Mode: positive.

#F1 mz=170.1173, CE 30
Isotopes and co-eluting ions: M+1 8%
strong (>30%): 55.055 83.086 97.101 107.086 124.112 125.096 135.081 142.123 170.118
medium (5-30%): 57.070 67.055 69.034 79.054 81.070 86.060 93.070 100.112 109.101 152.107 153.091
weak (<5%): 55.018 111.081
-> The ion is C9H16NO2+. Elutes at 1 s.

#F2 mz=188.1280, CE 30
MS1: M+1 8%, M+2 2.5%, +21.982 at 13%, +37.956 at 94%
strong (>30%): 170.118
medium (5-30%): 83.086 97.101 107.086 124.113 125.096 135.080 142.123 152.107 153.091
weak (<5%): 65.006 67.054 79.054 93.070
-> Ion C9H18NO3+, likely [M+H]+ of C9H17NO3; structure open. Elutes at 1 s.
Candidates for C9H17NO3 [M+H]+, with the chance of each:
- 9-amino-9-oxononanoic acid, NC(=O)CCCCCCCC(=O)O (0.35)
- 8-amino-7-oxononanoic acid, CC(N)C(=O)CCCCCC(=O)O (0.07)
- 8-amino-2-methyl-8-oxooctanoic acid, CC(CCCCCC(N)=O)C(=O)O (0.05)
- other (0.53)

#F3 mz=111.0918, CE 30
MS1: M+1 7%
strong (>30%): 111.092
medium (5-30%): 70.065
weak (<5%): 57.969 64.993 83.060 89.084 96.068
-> The ion is C6H11N2+. Elutes at 1 s.

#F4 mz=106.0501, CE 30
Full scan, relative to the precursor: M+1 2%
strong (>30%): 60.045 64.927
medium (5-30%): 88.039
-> Ion C3H8NO3+, likely [M+H]+ of C3H7NO3; structure open. Elutes at 2 s.
Candidates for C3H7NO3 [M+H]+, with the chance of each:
- SERINE, NC(CO)C(=O)O (0.41)
- other (0.59)

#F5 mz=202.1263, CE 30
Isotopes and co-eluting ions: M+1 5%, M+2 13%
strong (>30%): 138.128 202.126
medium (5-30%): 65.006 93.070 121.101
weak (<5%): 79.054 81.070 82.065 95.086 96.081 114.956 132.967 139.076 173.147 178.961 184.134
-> [M+H]+ of C10H19NOS: 9-methanesulfinylnonanenitrile, C[S+]([O-])CCCCCCCCC#N, or an isomer much like it. Elutes at 3 s.
Candidates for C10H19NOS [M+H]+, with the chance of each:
- 9-methanesulfinylnonanenitrile, C[S+]([O-])CCCCCCCCC#N (0.47)
- other (0.53)

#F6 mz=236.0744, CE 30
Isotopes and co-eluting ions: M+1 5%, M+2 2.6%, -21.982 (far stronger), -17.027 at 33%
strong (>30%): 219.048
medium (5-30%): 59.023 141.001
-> The ion is C12H14NO2S+. Elutes at 3 s.

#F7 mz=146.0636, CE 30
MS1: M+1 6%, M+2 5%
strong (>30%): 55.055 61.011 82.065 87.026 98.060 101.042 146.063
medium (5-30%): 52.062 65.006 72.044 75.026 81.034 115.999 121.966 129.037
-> The ion is C6H12NOS+. Class: Sulfoxides. Elutes at 3 s.

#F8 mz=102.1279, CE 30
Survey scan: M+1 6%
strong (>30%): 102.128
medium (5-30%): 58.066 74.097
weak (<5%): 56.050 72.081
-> Ion C6H16N+, likely [M+H]+ of C6H15N; structure open. Class: Organonitrogen compounds. Elutes at 4 s.
Candidates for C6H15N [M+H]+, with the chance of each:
- Triethylamine, CCN(CC)CC (0.45)
- other (0.55)

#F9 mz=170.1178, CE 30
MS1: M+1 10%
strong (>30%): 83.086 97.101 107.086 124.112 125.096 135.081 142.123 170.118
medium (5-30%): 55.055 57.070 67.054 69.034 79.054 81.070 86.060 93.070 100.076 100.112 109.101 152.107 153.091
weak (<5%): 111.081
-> The ion is C9H16NO2+. Elutes at 4 s.

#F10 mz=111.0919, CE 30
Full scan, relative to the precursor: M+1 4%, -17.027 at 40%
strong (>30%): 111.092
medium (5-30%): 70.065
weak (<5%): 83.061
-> The ion is C6H11N2+. Elutes at 5 s.

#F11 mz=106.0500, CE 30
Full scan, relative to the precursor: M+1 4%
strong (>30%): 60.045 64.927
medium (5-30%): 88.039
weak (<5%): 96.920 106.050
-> Ion C3H8NO3+, likely [M+H]+ of C3H7NO3; structure open. Class: Carboxylic acids and derivatives. Elutes at 5 s.
Candidates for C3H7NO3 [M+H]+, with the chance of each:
- SERINE, NC(CO)C(=O)O (0.41)
- other (0.59)

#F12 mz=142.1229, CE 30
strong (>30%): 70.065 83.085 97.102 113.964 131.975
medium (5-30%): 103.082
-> The ion is C8H16NO+. Elutes at 6 s.
Candidates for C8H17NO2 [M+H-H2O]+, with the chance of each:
- Pregabalin, CC(C)CC(CN)CC(=O)O (0.14)
- other (0.86)

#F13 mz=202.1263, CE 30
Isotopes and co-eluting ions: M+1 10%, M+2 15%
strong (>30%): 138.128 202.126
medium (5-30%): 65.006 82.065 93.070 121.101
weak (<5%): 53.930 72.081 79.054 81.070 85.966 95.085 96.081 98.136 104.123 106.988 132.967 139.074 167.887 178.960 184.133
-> [M+H]+ of C10H19NOS: 9-methanesulfinylnonanenitrile, C[S+]([O-])CCCCCCCCC#N, or an isomer much like it. Elutes at 6 s.
Candidates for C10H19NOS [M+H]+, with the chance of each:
- 9-methanesulfinylnonanenitrile, C[S+]([O-])CCCCCCCCC#N (0.47)
- other (0.53)

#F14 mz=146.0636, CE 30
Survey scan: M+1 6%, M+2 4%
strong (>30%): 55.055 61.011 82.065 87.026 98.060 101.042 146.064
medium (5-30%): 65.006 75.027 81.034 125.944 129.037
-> The ion is C6H12NOS+. Class: Sulfoxides. Elutes at 7 s.

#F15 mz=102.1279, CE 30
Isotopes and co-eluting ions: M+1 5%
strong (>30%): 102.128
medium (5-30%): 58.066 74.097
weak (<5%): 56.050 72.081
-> Ion C6H16N+, likely [M+H]+ of C6H15N; structure open. Class: Organonitrogen compounds. Elutes at 7 s.
Candidates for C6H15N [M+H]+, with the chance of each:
- Triethylamine, CCN(CC)CC (0.45)
- other (0.55)

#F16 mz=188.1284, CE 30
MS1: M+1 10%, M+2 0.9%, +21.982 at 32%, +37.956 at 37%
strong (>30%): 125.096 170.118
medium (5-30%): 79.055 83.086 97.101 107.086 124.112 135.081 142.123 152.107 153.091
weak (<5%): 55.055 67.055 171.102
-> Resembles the [M+H]+ spectrum of Azelaic acid (O=C(O)CCCCCCCC(=O)O, m/z 189.1121); the precursor differs by +HN -O. So [M+H]+ of C9H17NO3. Treat the relationship as a lead only. Elutes at 8 s.

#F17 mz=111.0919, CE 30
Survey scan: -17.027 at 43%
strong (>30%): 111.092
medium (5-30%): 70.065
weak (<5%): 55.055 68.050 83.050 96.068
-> The ion is C6H11N2+. Elutes at 9 s.

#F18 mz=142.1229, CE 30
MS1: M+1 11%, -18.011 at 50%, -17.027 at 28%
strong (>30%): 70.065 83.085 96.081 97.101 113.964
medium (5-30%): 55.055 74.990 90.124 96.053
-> The ion is C8H16NO+. Elutes at 9 s.
Candidates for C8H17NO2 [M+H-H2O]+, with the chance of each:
- Pregabalin, CC(C)CC(CN)CC(=O)O (0.18)
- other (0.82)

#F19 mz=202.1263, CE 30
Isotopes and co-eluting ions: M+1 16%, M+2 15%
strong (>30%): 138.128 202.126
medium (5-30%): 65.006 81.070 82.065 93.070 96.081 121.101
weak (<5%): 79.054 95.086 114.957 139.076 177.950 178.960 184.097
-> [M+H]+ of C10H19NOS: 9-methanesulfinylnonanenitrile, C[S+]([O-])CCCCCCCCC#N, or an isomer much like it. Elutes at 10 s.
Candidates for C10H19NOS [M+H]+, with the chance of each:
- 9-methanesulfinylnonanenitrile, C[S+]([O-])CCCCCCCCC#N (0.47)
- other (0.53)

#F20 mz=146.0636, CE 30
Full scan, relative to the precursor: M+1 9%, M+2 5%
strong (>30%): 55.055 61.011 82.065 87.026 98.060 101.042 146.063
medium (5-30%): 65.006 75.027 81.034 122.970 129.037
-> The ion is C6H12NOS+. Elutes at 10 s.

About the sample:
Sample origin: Arabidopsis thaliana
MS platform: Thermo Q Exactive HF hybrid Orbitrap
Method: HILIC amide, positive mode
Material: plant tissue
Study: Arabidopsis Nit1 knockout metabolomics
